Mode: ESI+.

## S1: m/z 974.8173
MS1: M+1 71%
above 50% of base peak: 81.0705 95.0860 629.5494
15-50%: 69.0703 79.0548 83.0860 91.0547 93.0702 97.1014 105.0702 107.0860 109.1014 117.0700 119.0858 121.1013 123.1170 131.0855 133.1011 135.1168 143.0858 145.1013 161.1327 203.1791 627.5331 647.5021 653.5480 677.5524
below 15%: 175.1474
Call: Level 3: TG 60:9 | C63H104O6 | [M+NH4]+. Only the total of carbons and double bonds is known. Observed at 851 s.
Fragment ions: 69.0703: C5H9+ | 79.0548: C6H7+ | 81.0705: C6H9+ | 83.0860: C6H11+ | 91.0547: C7H7+ | 93.0702: C7H9+ | 95.0860: C7H11+ | 97.1014: C7H13+ | 105.0702: C8H9+ | 107.0860: C8H11+ | 109.1014: C8H13+ | 117.0700: C9H9+ | 119.0858: C9H11+ | 121.1013: C9H13+ | 123.1170: C9H15+ | 131.0855: C10H11+ | 133.1011: C10H13+ | 135.1168: C10H15+ | 143.0858: C11H11+ | 145.1013: C11H13+ | 161.1327: C12H17+ | 677.5524: C45H73O4+

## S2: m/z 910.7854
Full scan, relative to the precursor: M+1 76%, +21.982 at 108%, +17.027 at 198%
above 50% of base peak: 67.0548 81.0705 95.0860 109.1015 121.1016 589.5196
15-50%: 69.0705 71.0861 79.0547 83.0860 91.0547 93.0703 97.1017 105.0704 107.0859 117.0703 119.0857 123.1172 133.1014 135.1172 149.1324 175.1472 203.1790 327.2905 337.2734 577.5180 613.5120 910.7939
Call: [M+NH4]+ of TG 55:6, C58H100O6 (rule-based lipid annotation). Only the total of carbons and double bonds is known. Observed at 849 s.
Fragment ions: 67.0548: C5H7+ | 69.0705: C5H9+ | 71.0861: C5H11+ | 79.0547: C6H7+ | 81.0705: C6H9+ | 83.0860: C6H11+ | 91.0547: C7H7+ | 93.0703: C7H9+ | 95.0860: C7H11+ | 97.1017: C7H13+ | 105.0704: C8H9+ | 107.0859: C8H11+ | 109.1015: C8H13+ | 117.0703: C9H9+ | 119.0857: C9H11+ | 121.1016: C9H13+ | 123.1172: C9H15+ | 133.1014: C10H13+ | 135.1172: C10H15+ | 149.1324: C11H17+ | 327.2905: C20H39O3+ | 337.2734: C21H37O3+ | 589.5196: C38H69O4+ | 910.7939: C58H104NO6+ (precursor)

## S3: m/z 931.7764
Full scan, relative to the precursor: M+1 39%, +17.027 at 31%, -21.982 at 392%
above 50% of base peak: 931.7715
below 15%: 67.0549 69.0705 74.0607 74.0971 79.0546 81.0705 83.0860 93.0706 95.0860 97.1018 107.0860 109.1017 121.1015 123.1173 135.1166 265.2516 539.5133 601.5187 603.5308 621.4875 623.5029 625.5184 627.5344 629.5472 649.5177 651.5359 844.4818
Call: C59H104NaO6+; most likely C59H104O6 as [M+Na]+. No structure assigned. Likely class: Glycerolipids. Observed at 868 s.
Fragment ions: 67.0549: C5H7+ | 69.0705: C5H9+ | 79.0546: C6H7+ | 81.0705: C6H9+ | 83.0860: C6H11+ | 93.0706: C7H9+ | 95.0860: C7H11+ | 97.1018: C7H13+ | 107.0860: C8H11+ | 109.1017: C8H13+ | 121.1015: C9H13+ | 123.1173: C9H15+ | 135.1166: C10H15+ | 265.2516: C16H34NaO+ | 649.5177: C41H70NaO4+ | 931.7715: C59H104NaO6+ (precursor)

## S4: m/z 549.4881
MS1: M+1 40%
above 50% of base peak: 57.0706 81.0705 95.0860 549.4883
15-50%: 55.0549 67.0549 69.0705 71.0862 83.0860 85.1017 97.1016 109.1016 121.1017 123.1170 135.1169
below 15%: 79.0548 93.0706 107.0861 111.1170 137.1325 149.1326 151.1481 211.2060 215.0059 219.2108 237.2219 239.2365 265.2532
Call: Ion formula C35H65O4+; adduct and structure open. Likely class: Glycerolipids. Observed at 860 s.
Fragment ions: 55.0549: C4H7+ | 57.0706: C4H9+ | 67.0549: C5H7+ | 69.0705: C5H9+ | 71.0862: C5H11+ | 79.0548: C6H7+ | 81.0705: C6H9+ | 83.0860: C6H11+ | 85.1017: C6H13+ | 93.0706: C7H9+ | 95.0860: C7H11+ | 97.1016: C7H13+ | 107.0861: C8H11+ | 109.1016: C8H13+ | 111.1170: C8H15+ | 121.1017: C9H13+ | 123.1170: C9H15+ | 135.1169: C10H15+ | 137.1325: C10H17+ | 149.1326: C11H17+ | 151.1481: C11H19+ | 211.2060: C14H27O+ | 219.2108: C16H27+ | 237.2219: C16H29O+ | 265.2532: C18H33O+ | 549.4883: C35H65O4+ (precursor)

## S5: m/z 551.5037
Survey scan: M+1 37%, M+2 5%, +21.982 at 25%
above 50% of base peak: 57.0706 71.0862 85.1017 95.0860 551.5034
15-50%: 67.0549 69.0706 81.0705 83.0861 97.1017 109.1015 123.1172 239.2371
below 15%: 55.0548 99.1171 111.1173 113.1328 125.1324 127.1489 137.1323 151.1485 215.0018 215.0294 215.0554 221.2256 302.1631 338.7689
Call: Ion formula C35H67O4+; adduct and structure open. Likely class: Glycerolipids. Observed at 872 s.
Fragment ions: 55.0548: C4H7+ | 57.0706: C4H9+ | 67.0549: C5H7+ | 69.0706: C5H9+ | 71.0862: C5H11+ | 81.0705: C6H9+ | 83.0861: C6H11+ | 85.1017: C6H13+ | 95.0860: C7H11+ | 97.1017: C7H13+ | 99.1171: C7H15+ | 109.1015: C8H13+ | 111.1173: C8H15+ | 123.1172: C9H15+ | 125.1324: C9H17+ | 137.1323: C10H17+ | 151.1485: C11H19+ | 239.2371: C16H31O+ | 551.5034: C35H67O4+ (precursor)

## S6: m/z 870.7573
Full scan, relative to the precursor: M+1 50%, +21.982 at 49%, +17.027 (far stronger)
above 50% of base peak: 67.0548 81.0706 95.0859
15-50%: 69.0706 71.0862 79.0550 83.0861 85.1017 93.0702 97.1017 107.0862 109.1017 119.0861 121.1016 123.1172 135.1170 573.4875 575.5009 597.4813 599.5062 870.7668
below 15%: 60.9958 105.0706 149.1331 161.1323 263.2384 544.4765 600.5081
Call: Level 3: TG 52:5 | C55H96O6 | [M+NH4]+. Observed at 855 s.
Fragment ions: 67.0548: C5H7+ | 69.0706: C5H9+ | 71.0862: C5H11+ | 79.0550: C6H7+ | 81.0706: C6H9+ | 83.0861: C6H11+ | 85.1017: C6H13+ | 93.0702: C7H9+ | 95.0859: C7H11+ | 97.1017: C7H13+ | 105.0706: C8H9+ | 107.0862: C8H11+ | 109.1017: C8H13+ | 119.0861: C9H11+ | 121.1016: C9H13+ | 123.1172: C9H15+ | 135.1170: C10H15+ | 149.1331: C11H17+ | 161.1323: C12H17+ | 263.2384: C18H31O+ | 544.4765: C35H62NO3+ | 573.4875: C37H65O4+ | 599.5062: C39H67O4+ | 870.7668: C55H100NO6+ (precursor)

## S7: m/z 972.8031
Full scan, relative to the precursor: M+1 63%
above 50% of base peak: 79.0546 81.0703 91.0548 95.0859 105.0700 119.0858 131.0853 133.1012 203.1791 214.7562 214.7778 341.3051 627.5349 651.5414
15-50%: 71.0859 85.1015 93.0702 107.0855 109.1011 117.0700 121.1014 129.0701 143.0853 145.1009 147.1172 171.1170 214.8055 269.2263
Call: Ion formula C63H106NO6+; adduct and structure open. Likely class: Glycerolipids. Observed at 843 s.
Fragment ions: 71.0859: C5H11+ | 79.0546: C6H7+ | 81.0703: C6H9+ | 85.1015: C6H13+ | 91.0548: C7H7+ | 93.0702: C7H9+ | 95.0859: C7H11+ | 105.0700: C8H9+ | 107.0855: C8H11+ | 109.1011: C8H13+ | 117.0700: C9H9+ | 119.0858: C9H11+ | 121.1014: C9H13+ | 129.0701: C10H9+ | 131.0853: C10H11+ | 133.1012: C10H13+ | 143.0853: C11H11+ | 145.1009: C11H13+ | 147.1172: C11H15+ | 171.1170: C13H15+ | 269.2263: C20H29+ | 341.3051: C21H41O3+ | 627.5349: C41H71O4+ | 651.5414: C46H69NO+•

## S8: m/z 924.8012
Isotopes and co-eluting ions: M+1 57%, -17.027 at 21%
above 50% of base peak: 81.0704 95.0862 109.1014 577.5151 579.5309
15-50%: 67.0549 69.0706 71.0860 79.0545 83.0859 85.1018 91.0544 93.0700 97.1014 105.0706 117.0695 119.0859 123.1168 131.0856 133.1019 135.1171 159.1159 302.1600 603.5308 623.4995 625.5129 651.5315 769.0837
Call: Ion formula C59H106NO6+; adduct and structure open. Likely class: Glycerolipids. Observed at 873 s.
Fragment ions: 67.0549: C5H7+ | 69.0706: C5H9+ | 71.0860: C5H11+ | 79.0545: C6H7+ | 81.0704: C6H9+ | 83.0859: C6H11+ | 85.1018: C6H13+ | 91.0544: C7H7+ | 93.0700: C7H9+ | 95.0862: C7H11+ | 97.1014: C7H13+ | 105.0706: C8H9+ | 109.1014: C8H13+ | 117.0695: C9H9+ | 119.0859: C9H11+ | 123.1168: C9H15+ | 131.0856: C10H11+ | 133.1019: C10H13+ | 135.1171: C10H15+ | 302.1600: C14H24NO6+

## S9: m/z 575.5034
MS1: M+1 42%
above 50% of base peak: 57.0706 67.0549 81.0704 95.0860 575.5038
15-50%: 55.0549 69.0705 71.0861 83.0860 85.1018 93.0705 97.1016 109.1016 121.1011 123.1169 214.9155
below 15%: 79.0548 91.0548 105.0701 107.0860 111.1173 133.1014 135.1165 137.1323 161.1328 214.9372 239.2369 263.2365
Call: Ion formula C37H67O4+; adduct and structure open. Likely class: Glycerolipids. Observed at 854 s.
Fragment ions: 55.0549: C4H7+ | 57.0706: C4H9+ | 67.0549: C5H7+ | 69.0705: C5H9+ | 71.0861: C5H11+ | 79.0548: C6H7+ | 81.0704: C6H9+ | 83.0860: C6H11+ | 85.1018: C6H13+ | 91.0548: C7H7+ | 93.0705: C7H9+ | 95.0860: C7H11+ | 97.1016: C7H13+ | 105.0701: C8H9+ | 107.0860: C8H11+ | 109.1016: C8H13+ | 111.1173: C8H15+ | 121.1011: C9H13+ | 123.1169: C9H15+ | 133.1014: C10H13+ | 135.1165: C10H15+ | 137.1323: C10H17+ | 161.1328: C12H17+ | 239.2369: C16H31O+ | 575.5038: C37H67O4+ (precursor)

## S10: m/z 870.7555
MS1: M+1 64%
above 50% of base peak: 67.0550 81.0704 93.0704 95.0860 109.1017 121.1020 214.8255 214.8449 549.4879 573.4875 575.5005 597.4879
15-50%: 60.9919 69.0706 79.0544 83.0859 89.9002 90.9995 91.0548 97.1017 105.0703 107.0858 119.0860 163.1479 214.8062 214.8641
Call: Best ion formula, uncertain: C55H100NO6+. Observed at 838 s.
Fragment ions: 60.9919: CHO3+ | 67.0550: C5H7+ | 69.0706: C5H9+ | 79.0544: C6H7+ | 81.0704: C6H9+ | 83.0859: C6H11+ | 91.0548: C7H7+ | 93.0704: C7H9+ | 95.0860: C7H11+ | 97.1017: C7H13+ | 105.0703: C8H9+ | 107.0858: C8H11+ | 109.1017: C8H13+ | 119.0860: C9H11+ | 121.1020: C9H13+ | 163.1479: C12H19+ | 549.4879: C35H65O4+ | 573.4875: C37H65O4+ | 597.4879: C39H65O4+

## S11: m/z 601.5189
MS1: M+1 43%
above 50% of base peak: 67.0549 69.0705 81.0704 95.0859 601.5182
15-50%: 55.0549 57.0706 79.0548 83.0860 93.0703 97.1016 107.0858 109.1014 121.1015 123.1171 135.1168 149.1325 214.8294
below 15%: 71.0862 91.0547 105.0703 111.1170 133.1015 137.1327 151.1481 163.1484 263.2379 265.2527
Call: Ion formula C39H69O4+; adduct and structure open. Likely class: Glycerolipids. Observed at 862 s.
Fragment ions: 55.0549: C4H7+ | 57.0706: C4H9+ | 67.0549: C5H7+ | 69.0705: C5H9+ | 71.0862: C5H11+ | 79.0548: C6H7+ | 81.0704: C6H9+ | 83.0860: C6H11+ | 91.0547: C7H7+ | 93.0703: C7H9+ | 95.0859: C7H11+ | 97.1016: C7H13+ | 105.0703: C8H9+ | 107.0858: C8H11+ | 109.1014: C8H13+ | 111.1170: C8H15+ | 121.1015: C9H13+ | 123.1171: C9H15+ | 133.1015: C10H13+ | 135.1168: C10H15+ | 137.1327: C10H17+ | 149.1325: C11H17+ | 151.1481: C11H19+ | 163.1484: C12H19+ | 263.2379: C18H31O+ | 265.2527: C18H33O+ | 601.5182: C39H69O4+ (precursor)

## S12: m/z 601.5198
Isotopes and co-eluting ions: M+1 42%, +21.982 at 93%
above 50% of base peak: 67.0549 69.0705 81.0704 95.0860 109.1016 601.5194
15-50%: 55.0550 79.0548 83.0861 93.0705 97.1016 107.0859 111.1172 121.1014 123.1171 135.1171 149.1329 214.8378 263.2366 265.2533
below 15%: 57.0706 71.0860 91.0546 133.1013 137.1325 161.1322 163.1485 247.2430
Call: Ion formula C39H69O4+; adduct and structure open. Likely class: Glycerolipids. Observed at 838 s.
Fragment ions: 55.0550: C4H7+ | 57.0706: C4H9+ | 67.0549: C5H7+ | 69.0705: C5H9+ | 71.0860: C5H11+ | 79.0548: C6H7+ | 81.0704: C6H9+ | 83.0861: C6H11+ | 91.0546: C7H7+ | 93.0705: C7H9+ | 95.0860: C7H11+ | 97.1016: C7H13+ | 107.0859: C8H11+ | 109.1016: C8H13+ | 111.1172: C8H15+ | 121.1014: C9H13+ | 123.1171: C9H15+ | 133.1013: C10H13+ | 135.1171: C10H15+ | 137.1325: C10H17+ | 149.1329: C11H17+ | 161.1322: C12H17+ | 163.1485: C12H19+ | 247.2430: C18H31+ | 265.2533: C18H33O+ | 601.5194: C39H69O4+ (precursor)

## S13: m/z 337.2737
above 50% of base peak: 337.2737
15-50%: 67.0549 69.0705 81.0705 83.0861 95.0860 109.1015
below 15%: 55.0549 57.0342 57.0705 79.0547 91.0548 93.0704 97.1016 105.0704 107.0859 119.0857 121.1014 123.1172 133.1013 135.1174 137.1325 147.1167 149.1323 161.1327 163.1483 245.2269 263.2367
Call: Ion formula C21H37O3+; adduct and structure open. Observed at 847 s.
Fragment ions: 55.0549: C4H7+ | 57.0342: C3H5O+ | 57.0705: C4H9+ | 67.0549: C5H7+ | 69.0705: C5H9+ | 79.0547: C6H7+ | 81.0705: C6H9+ | 83.0861: C6H11+ | 91.0548: C7H7+ | 93.0704: C7H9+ | 95.0860: C7H11+ | 97.1016: C7H13+ | 105.0704: C8H9+ | 107.0859: C8H11+ | 109.1015: C8H13+ | 119.0857: C9H11+ | 121.1014: C9H13+ | 123.1172: C9H15+ | 133.1013: C10H13+ | 135.1174: C10H15+ | 137.1325: C10H17+ | 147.1167: C11H15+ | 149.1323: C11H17+ | 161.1327: C12H17+ | 163.1483: C12H19+ | 245.2269: C18H29+ loss of C3H8O3 | 263.2367: C18H31O+ loss of C3H6O2 | 337.2737: C21H37O3+ (precursor)

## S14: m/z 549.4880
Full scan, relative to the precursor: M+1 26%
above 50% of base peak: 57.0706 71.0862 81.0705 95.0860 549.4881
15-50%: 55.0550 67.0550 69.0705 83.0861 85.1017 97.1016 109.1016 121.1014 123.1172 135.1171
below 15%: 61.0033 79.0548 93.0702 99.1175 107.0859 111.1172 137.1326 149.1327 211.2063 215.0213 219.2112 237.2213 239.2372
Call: C35H65O4+; most likely C35H66O5 as [M+H-H2O]+. No structure assigned. Likely class: Glycerolipids. Observed at 872 s.
Fragment ions: 55.0550: C4H7+ | 57.0706: C4H9+ | 67.0550: C5H7+ | 69.0705: C5H9+ | 71.0862: C5H11+ | 79.0548: C6H7+ | 81.0705: C6H9+ | 83.0861: C6H11+ | 85.1017: C6H13+ | 93.0702: C7H9+ | 95.0860: C7H11+ | 97.1016: C7H13+ | 99.1175: C7H15+ | 107.0859: C8H11+ | 109.1016: C8H13+ | 111.1172: C8H15+ | 121.1014: C9H13+ | 123.1172: C9H15+ | 135.1171: C10H15+ | 137.1326: C10H17+ | 149.1327: C11H17+ | 211.2063: C14H27O+ | 219.2112: C16H27+ | 237.2213: C16H29O+ | 239.2372: C16H31O+ | 549.4881: C35H65O4+ (precursor)

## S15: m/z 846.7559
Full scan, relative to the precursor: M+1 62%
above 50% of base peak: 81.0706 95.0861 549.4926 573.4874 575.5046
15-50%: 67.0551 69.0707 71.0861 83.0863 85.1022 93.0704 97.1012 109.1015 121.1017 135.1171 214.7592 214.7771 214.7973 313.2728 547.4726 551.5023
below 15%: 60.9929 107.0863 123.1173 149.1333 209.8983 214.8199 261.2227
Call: [M+NH4]+ of TG 50:3, C53H96O6 (rule-based lipid annotation). Only the total of carbons and double bonds is known. Observed at 853 s.
Fragment ions: 60.9929: CHO3+ | 67.0551: C5H7+ | 69.0707: C5H9+ | 71.0861: C5H11+ | 81.0706: C6H9+ | 83.0863: C6H11+ | 85.1022: C6H13+ | 93.0704: C7H9+ | 95.0861: C7H11+ | 97.1012: C7H13+ | 107.0863: C8H11+ | 109.1015: C8H13+ | 121.1017: C9H13+ | 123.1173: C9H15+ | 135.1171: C10H15+ | 149.1333: C11H17+ | 261.2227: C18H29O+ | 547.4726: C35H63O4+ | 573.4874: C37H65O4+ | 575.5046: C37H67O4+

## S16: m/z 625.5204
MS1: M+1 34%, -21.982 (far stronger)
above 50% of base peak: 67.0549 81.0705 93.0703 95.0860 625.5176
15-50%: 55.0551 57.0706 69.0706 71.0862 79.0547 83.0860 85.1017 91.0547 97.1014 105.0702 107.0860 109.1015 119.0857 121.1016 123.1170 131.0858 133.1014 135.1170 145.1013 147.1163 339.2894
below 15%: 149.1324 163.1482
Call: C41H69O4+; most likely C41H70O5 as [M+H-H2O]+. No structure assigned. Likely class: Glycerolipids. Observed at 868 s.
Fragment ions: 55.0551: C4H7+ | 57.0706: C4H9+ | 67.0549: C5H7+ | 69.0706: C5H9+ | 71.0862: C5H11+ | 79.0547: C6H7+ | 81.0705: C6H9+ | 83.0860: C6H11+ | 85.1017: C6H13+ | 91.0547: C7H7+ | 93.0703: C7H9+ | 95.0860: C7H11+ | 97.1014: C7H13+ | 105.0702: C8H9+ | 107.0860: C8H11+ | 109.1015: C8H13+ | 119.0857: C9H11+ | 121.1016: C9H13+ | 123.1170: C9H15+ | 131.0858: C10H11+ | 133.1014: C10H13+ | 135.1170: C10H15+ | 145.1013: C11H13+ | 147.1163: C11H15+ | 149.1324: C11H17+ | 163.1482: C12H19+ | 339.2894: C21H39O3+ | 625.5176: C41H69O4+ (precursor)

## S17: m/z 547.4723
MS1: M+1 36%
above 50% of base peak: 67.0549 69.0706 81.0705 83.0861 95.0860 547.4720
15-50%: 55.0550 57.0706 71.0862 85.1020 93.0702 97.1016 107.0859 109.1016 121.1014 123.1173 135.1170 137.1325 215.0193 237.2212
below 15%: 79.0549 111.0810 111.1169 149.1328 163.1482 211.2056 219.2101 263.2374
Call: Ion formula C35H63O4+; adduct and structure open. Likely class: Glycerolipids. Observed at 841 s.
Fragment ions: 55.0550: C4H7+ | 57.0706: C4H9+ | 67.0549: C5H7+ | 69.0706: C5H9+ | 71.0862: C5H11+ | 79.0549: C6H7+ | 81.0705: C6H9+ | 83.0861: C6H11+ | 85.1020: C6H13+ | 93.0702: C7H9+ | 95.0860: C7H11+ | 97.1016: C7H13+ | 107.0859: C8H11+ | 109.1016: C8H13+ | 111.0810: C7H11O+ | 111.1169: C8H15+ | 121.1014: C9H13+ | 123.1173: C9H15+ | 135.1170: C10H15+ | 137.1325: C10H17+ | 149.1328: C11H17+ | 163.1482: C12H19+ | 211.2056: C14H27O+ | 237.2212: C16H29O+ | 263.2374: C18H31O+ | 547.4720: C35H63O4+ (precursor)

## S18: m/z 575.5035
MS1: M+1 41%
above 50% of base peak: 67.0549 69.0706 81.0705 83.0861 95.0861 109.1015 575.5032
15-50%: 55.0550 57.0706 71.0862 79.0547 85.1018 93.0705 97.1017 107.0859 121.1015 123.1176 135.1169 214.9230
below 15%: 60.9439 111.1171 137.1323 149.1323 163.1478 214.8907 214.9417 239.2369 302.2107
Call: Ion formula C37H67O4+; adduct and structure open. Likely class: Glycerolipids. Observed at 842 s.
Fragment ions: 55.0550: C4H7+ | 57.0706: C4H9+ | 67.0549: C5H7+ | 69.0706: C5H9+ | 71.0862: C5H11+ | 79.0547: C6H7+ | 81.0705: C6H9+ | 83.0861: C6H11+ | 85.1018: C6H13+ | 93.0705: C7H9+ | 95.0861: C7H11+ | 97.1017: C7H13+ | 107.0859: C8H11+ | 109.1015: C8H13+ | 111.1171: C8H15+ | 121.1015: C9H13+ | 123.1176: C9H15+ | 135.1169: C10H15+ | 137.1323: C10H17+ | 149.1323: C11H17+ | 163.1478: C12H19+ | 239.2369: C16H31O+ | 575.5032: C37H67O4+ (precursor)

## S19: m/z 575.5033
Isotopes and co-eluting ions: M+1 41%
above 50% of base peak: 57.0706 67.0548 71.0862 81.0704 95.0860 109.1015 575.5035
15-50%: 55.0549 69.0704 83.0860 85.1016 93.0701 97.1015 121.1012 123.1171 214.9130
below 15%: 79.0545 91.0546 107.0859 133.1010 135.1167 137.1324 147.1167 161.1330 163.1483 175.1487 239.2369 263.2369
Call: Ion formula C37H67O4+; adduct and structure open. Likely class: Glycerolipids. Observed at 866 s.
Fragment ions: 55.0549: C4H7+ | 57.0706: C4H9+ | 67.0548: C5H7+ | 69.0704: C5H9+ | 71.0862: C5H11+ | 79.0545: C6H7+ | 81.0704: C6H9+ | 83.0860: C6H11+ | 85.1016: C6H13+ | 91.0546: C7H7+ | 93.0701: C7H9+ | 95.0860: C7H11+ | 97.1015: C7H13+ | 107.0859: C8H11+ | 109.1015: C8H13+ | 121.1012: C9H13+ | 123.1171: C9H15+ | 133.1010: C10H13+ | 135.1167: C10H15+ | 137.1324: C10H17+ | 147.1167: C11H15+ | 161.1330: C12H17+ | 163.1483: C12H19+ | 175.1487: C13H19+ | 239.2369: C16H31O+ | 263.2369: C18H31O+ | 575.5035: C37H67O4+ (precursor)

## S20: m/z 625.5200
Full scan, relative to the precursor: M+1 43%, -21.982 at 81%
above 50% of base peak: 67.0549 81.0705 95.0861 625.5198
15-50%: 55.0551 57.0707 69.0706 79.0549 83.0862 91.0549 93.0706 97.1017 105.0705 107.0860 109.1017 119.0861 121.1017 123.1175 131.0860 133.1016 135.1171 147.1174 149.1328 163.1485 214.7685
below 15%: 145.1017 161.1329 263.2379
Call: Ion formula C41H69O4+; adduct and structure open. Likely class: Glycerolipids. Observed at 853 s.
Fragment ions: 55.0551: C4H7+ | 57.0707: C4H9+ | 67.0549: C5H7+ | 69.0706: C5H9+ | 79.0549: C6H7+ | 81.0705: C6H9+ | 83.0862: C6H11+ | 91.0549: C7H7+ | 93.0706: C7H9+ | 95.0861: C7H11+ | 97.1017: C7H13+ | 105.0705: C8H9+ | 107.0860: C8H11+ | 109.1017: C8H13+ | 119.0861: C9H11+ | 121.1017: C9H13+ | 123.1175: C9H15+ | 131.0860: C10H11+ | 133.1016: C10H13+ | 135.1171: C10H15+ | 145.1017: C11H13+ | 147.1174: C11H15+ | 149.1328: C11H17+ | 161.1329: C12H17+ | 163.1485: C12H19+ | 263.2379: C18H31O+ | 625.5198: C41H69O4+ (precursor)

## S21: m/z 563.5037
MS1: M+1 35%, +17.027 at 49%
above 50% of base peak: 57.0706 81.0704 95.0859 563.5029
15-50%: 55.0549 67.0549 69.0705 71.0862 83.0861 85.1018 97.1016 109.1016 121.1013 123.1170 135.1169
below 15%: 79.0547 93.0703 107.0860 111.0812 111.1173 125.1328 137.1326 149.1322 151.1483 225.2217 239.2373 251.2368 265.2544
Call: Ion formula C36H67O4+; adduct and structure open. Likely class: Glycerolipids. Observed at 870 s.
Fragment ions: 55.0549: C4H7+ | 57.0706: C4H9+ | 67.0549: C5H7+ | 69.0705: C5H9+ | 71.0862: C5H11+ | 79.0547: C6H7+ | 81.0704: C6H9+ | 83.0861: C6H11+ | 85.1018: C6H13+ | 93.0703: C7H9+ | 95.0859: C7H11+ | 97.1016: C7H13+ | 107.0860: C8H11+ | 109.1016: C8H13+ | 111.0812: C7H11O+ | 111.1173: C8H15+ | 121.1013: C9H13+ | 123.1170: C9H15+ | 125.1328: C9H17+ | 135.1169: C10H15+ | 137.1326: C10H17+ | 149.1322: C11H17+ | 151.1483: C11H19+ | 225.2217: C15H29O+ | 239.2373: C16H31O+ | 251.2368: C17H31O+ | 265.2544: C18H33O+ | 563.5029: C36H67O4+ (precursor)

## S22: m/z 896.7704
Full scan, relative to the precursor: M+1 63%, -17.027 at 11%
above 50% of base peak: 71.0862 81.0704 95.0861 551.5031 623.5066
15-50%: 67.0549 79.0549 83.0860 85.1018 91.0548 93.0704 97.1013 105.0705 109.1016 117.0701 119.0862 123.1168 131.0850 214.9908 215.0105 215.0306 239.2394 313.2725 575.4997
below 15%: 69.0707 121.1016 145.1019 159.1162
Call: [M+NH4]+ of TG 54:6, C57H98O6 (rule-based lipid annotation). Observed at 850 s.
Fragment ions: 67.0549: C5H7+ | 69.0707: C5H9+ | 71.0862: C5H11+ | 79.0549: C6H7+ | 81.0704: C6H9+ | 83.0860: C6H11+ | 85.1018: C6H13+ | 91.0548: C7H7+ | 93.0704: C7H9+ | 95.0861: C7H11+ | 97.1013: C7H13+ | 105.0705: C8H9+ | 109.1016: C8H13+ | 117.0701: C9H9+ | 119.0862: C9H11+ | 121.1016: C9H13+ | 123.1168: C9H15+ | 131.0850: C10H11+ | 145.1019: C11H13+ | 551.5031: C35H67O4+ | 623.5066: C41H67O4+

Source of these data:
Organism or sample type: Mus musculus
Acquired on: Thermo Q Exactive HF-X Orbitrap
Genotype: p53 K316P mutant
Method: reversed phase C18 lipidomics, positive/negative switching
Strain: C57BL/6J
Material: liver
Extract: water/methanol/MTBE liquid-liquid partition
Run details: experimental factor(s): p53 K316P m/m
Project: p53 K316P mutation results in increased liver triglyceride levels and increased rates of de novo lipogenesis.
